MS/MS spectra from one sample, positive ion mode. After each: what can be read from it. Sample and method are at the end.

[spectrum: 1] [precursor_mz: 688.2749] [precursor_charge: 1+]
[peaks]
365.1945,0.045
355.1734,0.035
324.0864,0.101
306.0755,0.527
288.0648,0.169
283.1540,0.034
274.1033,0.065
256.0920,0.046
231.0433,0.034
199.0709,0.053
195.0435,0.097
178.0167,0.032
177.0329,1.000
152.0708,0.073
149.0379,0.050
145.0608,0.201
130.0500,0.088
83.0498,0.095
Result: Main product ions: 145.0608 C5H9N2O3+, 83.0498 C5H7O+. The ion is C30H46N3O13S+. Estimated probability 0.99. Retention 291 s.

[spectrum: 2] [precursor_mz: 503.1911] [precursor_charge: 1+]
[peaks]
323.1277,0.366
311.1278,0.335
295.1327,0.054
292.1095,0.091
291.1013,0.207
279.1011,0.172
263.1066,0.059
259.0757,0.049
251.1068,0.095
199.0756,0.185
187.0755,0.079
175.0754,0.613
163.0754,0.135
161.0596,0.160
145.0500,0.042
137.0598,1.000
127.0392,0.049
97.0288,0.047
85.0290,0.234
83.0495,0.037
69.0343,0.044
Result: Peaks explained: 323.1277 C20H19O4+, 311.1278 C19H19O4+, 175.0754 C11H11O2+, 137.0598 C8H9O2+. The ion is C26H31O10+. Estimated probability 1.00. Retention 286 s.

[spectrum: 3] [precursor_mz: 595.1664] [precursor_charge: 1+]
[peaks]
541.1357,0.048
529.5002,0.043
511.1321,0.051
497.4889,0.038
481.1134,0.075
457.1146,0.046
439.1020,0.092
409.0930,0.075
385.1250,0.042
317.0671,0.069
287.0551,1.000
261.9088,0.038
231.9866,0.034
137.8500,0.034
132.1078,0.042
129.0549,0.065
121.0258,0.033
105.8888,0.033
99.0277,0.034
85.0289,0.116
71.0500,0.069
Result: Peaks explained: 481.1134 C25H21O10+, 287.0551 C15H11O6+, 85.0289 C4H5O2+. The ion is C27H31O15+. Likely class: Flavonoids. Estimated probability 1.00. Retention 277 s.

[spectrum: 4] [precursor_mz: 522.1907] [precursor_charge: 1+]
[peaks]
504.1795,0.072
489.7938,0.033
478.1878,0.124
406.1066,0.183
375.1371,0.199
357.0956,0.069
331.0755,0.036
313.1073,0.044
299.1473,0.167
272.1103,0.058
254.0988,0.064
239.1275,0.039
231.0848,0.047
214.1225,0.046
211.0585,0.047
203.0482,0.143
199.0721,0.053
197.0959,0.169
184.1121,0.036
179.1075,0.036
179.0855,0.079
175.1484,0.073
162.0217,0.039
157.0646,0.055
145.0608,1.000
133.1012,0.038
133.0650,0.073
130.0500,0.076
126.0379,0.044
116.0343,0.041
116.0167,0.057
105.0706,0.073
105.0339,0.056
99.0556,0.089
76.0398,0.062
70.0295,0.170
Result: Fragments: 406.1066 C18H20N3O6S+, 375.1371 C19H23N2O4S+, 145.0608 C5H9N2O3+, 70.0295 C3H4NO+. Likely formula C24H31N3O8S ([M+H]+, ion C24H32N3O8S+). Likely class: Carboxylic acids and derivatives. Estimated probability 0.93. Retention 281 s.

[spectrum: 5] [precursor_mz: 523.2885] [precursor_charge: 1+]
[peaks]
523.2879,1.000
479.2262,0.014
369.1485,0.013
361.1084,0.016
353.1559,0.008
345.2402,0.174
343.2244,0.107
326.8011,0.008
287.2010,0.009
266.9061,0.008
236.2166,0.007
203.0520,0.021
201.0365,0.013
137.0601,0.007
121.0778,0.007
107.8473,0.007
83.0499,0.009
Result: Fragment formulas: 345.2402 C20H34NaO3+, 343.2244 C20H32NaO3+, 203.0520 C6H12NaO6+. Likely formula C26H44O9 ([M+Na]+, ion C26H44NaO9+). Estimated probability 0.96. Retention 304 s.

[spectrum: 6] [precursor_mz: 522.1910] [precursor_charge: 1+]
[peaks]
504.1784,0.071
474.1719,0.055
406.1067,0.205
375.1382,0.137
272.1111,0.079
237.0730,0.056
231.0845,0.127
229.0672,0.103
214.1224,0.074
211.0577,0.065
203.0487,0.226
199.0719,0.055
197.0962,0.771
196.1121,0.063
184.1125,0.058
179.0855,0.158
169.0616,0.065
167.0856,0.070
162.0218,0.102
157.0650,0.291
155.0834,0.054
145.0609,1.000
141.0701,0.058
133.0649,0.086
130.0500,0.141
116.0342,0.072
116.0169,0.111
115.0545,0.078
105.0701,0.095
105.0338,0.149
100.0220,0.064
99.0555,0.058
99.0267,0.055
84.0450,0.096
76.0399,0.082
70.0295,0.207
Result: Fragment formulas: 157.0650 C11H9O+, 145.0609 C5H9N2O3+, 70.0295 C3H4NO+. Likely formula C24H31N3O8S ([M+H]+, ion C24H32N3O8S+). Likely class: Carboxylic acids and derivatives. Estimated probability 0.96. Retention 291 s.

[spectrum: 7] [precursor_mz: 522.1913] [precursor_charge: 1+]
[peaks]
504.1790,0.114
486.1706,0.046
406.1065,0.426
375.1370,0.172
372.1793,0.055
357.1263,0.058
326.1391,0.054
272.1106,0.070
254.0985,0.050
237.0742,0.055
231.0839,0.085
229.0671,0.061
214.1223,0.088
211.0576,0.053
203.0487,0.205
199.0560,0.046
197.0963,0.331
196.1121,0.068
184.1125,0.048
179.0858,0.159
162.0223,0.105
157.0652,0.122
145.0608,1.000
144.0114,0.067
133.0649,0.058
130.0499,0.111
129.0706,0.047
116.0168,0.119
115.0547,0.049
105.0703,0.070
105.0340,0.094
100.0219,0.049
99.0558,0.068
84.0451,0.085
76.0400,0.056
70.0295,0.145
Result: Peaks explained: 406.1065 C18H20N3O6S+, 375.1370 C19H23N2O4S+, 145.0608 C5H9N2O3+. Likely formula C24H31N3O8S ([M+H]+, ion C24H32N3O8S+). Likely class: Carboxylic acids and derivatives. Estimated probability 0.96. Retention 287 s.

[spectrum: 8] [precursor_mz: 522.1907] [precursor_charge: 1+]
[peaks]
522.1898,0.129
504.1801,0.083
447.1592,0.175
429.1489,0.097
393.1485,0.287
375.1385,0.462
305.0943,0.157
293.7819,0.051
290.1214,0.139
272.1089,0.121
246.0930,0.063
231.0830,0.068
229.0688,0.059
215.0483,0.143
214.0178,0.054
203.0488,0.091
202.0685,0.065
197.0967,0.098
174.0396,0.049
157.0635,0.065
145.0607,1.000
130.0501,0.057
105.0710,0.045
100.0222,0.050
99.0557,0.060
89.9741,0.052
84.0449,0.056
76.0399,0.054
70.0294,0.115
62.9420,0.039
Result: Fragments: 375.1385 C19H23N2O4S+, 145.0607 C5H9N2O3+. Likely formula C24H31N3O8S ([M+H]+, ion C24H32N3O8S+). Estimated probability 0.91. Retention 294 s.
Candidates for C24H31N3O8S [M+H]+, with the chance of each: CCCC1(SCC(NC(=O)CCC(N)C(=O)O)C(=O)NCC(=O)O)C=CC2CC=CC3C(=O)OC1=C23, p=10% | other, p=90%

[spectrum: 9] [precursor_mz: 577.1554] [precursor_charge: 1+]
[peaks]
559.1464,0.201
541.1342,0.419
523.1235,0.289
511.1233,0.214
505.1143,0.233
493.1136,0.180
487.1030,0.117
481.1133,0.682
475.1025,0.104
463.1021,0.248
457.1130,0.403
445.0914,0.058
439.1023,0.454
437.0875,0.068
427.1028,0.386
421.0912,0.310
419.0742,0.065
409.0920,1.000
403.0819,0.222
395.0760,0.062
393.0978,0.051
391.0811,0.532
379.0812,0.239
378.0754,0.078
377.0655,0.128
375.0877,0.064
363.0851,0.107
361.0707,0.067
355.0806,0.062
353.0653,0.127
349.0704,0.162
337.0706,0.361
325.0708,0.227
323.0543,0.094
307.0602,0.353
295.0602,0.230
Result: The ion is C27H29O14+. Estimated probability 1.00. Retention 281 s.
Candidates for C27H30O15 [M+H-H2O]+, with the chance of each: Vicenin 2, O=c1cc(-c2ccc(O)cc2)oc2c(C3OC(CO)C(O)C(O)C3O)c(O)c(C3OC(CO)C(O)C(O)C3O)c(O)c12, p=20% | O=c1c(-c2ccc(O)cc2)coc2c(C3OC(CO)C(O)C(O)C3O)c(O)c(C3OC(CO)C(O)C(O)C3O)c(O)c12, p=6% | other, p=74%

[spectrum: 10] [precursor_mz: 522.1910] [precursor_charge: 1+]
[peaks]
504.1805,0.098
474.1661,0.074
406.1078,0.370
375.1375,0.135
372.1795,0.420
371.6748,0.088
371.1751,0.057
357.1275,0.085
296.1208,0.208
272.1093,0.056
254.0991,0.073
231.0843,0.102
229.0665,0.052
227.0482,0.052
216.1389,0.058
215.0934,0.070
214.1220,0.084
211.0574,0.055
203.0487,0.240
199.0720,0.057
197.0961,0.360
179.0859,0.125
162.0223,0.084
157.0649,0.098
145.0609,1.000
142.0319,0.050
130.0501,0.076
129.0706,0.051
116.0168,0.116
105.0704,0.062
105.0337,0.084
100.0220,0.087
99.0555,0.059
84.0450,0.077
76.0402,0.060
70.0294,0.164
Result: Main product ions: 406.1078 C18H20N3O6S+, 296.1208 C17H18N3S+, 145.0609 C5H9N2O3+, 70.0294 C3H4NO+. Likely formula C24H31N3O8S ([M+H]+, ion C24H32N3O8S+). Likely class: Carboxylic acids and derivatives. Estimated probability 0.95. Retention 288 s.

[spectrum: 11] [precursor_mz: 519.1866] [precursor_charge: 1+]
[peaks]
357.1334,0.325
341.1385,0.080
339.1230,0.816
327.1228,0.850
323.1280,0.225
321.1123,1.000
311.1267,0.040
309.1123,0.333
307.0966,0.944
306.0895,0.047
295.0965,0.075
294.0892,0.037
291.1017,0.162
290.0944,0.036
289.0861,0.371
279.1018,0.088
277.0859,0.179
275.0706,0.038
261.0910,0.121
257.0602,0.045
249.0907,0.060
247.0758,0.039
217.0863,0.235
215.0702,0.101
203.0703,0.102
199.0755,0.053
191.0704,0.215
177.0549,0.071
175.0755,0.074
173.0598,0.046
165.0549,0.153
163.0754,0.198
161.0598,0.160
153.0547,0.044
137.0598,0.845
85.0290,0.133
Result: Assigned ions: 339.1230 C20H19O5+, 327.1228 C19H19O5+, 321.1123 C20H17O4+, 309.1123 C19H17O4+, 307.0966 C19H15O4+, 137.0598 C8H9O2+. The ion is C26H31O11+. Estimated probability 0.98. Retention 305 s.

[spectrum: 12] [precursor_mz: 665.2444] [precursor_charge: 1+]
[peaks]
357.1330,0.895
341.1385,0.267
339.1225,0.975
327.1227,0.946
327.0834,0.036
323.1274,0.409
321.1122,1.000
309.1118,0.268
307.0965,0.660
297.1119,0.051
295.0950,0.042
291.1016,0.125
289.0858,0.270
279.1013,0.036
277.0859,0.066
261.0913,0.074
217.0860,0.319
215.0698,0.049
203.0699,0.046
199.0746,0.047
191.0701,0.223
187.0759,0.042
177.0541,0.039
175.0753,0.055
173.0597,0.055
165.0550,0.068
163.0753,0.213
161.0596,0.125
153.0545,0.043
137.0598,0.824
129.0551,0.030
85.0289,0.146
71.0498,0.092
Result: The ion is C32H41O15+. Estimated probability 0.96. Retention 292 s.

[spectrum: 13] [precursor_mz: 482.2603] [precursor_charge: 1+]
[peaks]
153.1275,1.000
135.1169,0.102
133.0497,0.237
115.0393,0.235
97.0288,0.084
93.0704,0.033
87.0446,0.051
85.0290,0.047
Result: Main product ions: 153.1275 C10H17O+, 133.0497 C5H9O4+, 115.0393 C5H7O3+. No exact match. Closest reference: a known compound, CC(O)C=CC1C(C)CC(OC2OC(COC3OCC(O)(CO)C3O)C(O)C(O)C2O)CC1(C)C ([M+NH4]+ 524.3065), shifted by -42.0470 (-C3H6). That gives C21H36O11 ([M+NH4]+). The link is tentative. Retention 273 s.

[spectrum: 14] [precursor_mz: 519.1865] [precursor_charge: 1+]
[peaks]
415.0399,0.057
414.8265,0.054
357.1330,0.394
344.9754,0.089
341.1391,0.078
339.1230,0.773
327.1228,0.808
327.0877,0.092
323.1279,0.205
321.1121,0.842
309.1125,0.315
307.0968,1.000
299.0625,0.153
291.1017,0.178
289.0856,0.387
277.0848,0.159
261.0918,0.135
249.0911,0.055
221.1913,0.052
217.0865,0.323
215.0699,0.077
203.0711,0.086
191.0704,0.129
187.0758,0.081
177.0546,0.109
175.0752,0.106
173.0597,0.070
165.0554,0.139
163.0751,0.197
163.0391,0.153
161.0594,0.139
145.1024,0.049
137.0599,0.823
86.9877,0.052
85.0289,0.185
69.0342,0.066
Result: Assigned ions: 327.1228 C19H19O5+, 321.1121 C20H17O4+, 307.0968 C19H15O4+, 137.0599 C8H9O2+. The ion is C26H31O11+. Estimated probability 0.98. Retention 308 s.

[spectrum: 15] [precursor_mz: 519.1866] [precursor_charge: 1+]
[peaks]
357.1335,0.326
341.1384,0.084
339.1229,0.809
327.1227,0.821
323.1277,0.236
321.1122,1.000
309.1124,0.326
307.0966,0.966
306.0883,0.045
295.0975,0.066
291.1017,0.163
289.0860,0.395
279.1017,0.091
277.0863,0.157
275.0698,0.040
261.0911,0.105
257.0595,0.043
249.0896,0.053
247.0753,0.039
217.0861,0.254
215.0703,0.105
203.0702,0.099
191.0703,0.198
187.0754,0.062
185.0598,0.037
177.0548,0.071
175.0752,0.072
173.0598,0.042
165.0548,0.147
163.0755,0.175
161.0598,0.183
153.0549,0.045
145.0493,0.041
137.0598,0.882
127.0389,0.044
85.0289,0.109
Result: Peaks explained: 339.1229 C20H19O5+, 327.1227 C19H19O5+, 321.1122 C20H17O4+, 309.1124 C19H17O4+, 307.0966 C19H15O4+, 137.0598 C8H9O2+. The ion is C26H31O11+. Estimated probability 0.98. Retention 306 s.

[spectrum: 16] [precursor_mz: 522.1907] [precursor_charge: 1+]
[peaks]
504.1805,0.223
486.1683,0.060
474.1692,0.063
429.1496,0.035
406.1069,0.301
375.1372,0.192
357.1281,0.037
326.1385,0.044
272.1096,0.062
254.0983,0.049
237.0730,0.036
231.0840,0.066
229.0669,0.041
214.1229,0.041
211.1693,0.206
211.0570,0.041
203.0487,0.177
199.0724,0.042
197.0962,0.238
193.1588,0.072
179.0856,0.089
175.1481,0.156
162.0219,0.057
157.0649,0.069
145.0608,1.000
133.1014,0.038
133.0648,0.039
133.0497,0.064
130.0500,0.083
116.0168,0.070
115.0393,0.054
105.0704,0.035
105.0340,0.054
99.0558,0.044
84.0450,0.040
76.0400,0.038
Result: Likely formula C24H31N3O8S ([M+H]+, ion C24H32N3O8S+). Likely class: Carboxylic acids and derivatives. Estimated probability 0.95. Retention 279 s.

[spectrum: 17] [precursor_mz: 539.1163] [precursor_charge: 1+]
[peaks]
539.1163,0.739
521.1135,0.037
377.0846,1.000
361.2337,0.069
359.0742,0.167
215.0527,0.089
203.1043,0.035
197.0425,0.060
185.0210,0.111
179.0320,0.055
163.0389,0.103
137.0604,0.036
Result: Peaks explained: 377.0846 C16H18NaO9+, 359.0742 C16H16NaO8+, 215.0527 C7H12NaO6+, 197.0425 C7H10NaO5+, 185.0210 C9H6NaO3+, 163.0389 C9H7O3+. Putatively Isochlorogenic acid A (C25H24O12, [M+Na]+): c1cc(C=CC(=O)OC2CC(O)(C(=O)O)CC(OC(=O)C=Cc3ccc(O)c(O)c3)C2O)cc(O)c1O. Compound class: Organic oxygen compounds > Organooxygen compounds. Retention 295 s.

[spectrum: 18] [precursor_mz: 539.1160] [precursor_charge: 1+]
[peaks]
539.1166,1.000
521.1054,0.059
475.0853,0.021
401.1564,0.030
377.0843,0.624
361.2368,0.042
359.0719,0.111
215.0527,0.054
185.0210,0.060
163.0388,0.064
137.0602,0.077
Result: Neutral losses: C9H6O3 (a caffeoyl unit) to 377.0843. Diagnostic: 163.0388 caffeoyl acylium. Formula C25H24O12, ion [M+Na]+. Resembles Isochlorogenic acid A (C1C(OC(=O)C=Cc2ccc(O)c(O)c2)C(O)C(OC(=O)C=Cc2ccc(O)c(O)c2)CC1(O)C(=O)O) but not peak for peak; possibly an isomer. Class: Organic oxygen compounds / Organooxygen compounds. Retention 296 s.

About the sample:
Sample origin: Ratibida pinnata
MS platform: Orbitrap Fusion
Study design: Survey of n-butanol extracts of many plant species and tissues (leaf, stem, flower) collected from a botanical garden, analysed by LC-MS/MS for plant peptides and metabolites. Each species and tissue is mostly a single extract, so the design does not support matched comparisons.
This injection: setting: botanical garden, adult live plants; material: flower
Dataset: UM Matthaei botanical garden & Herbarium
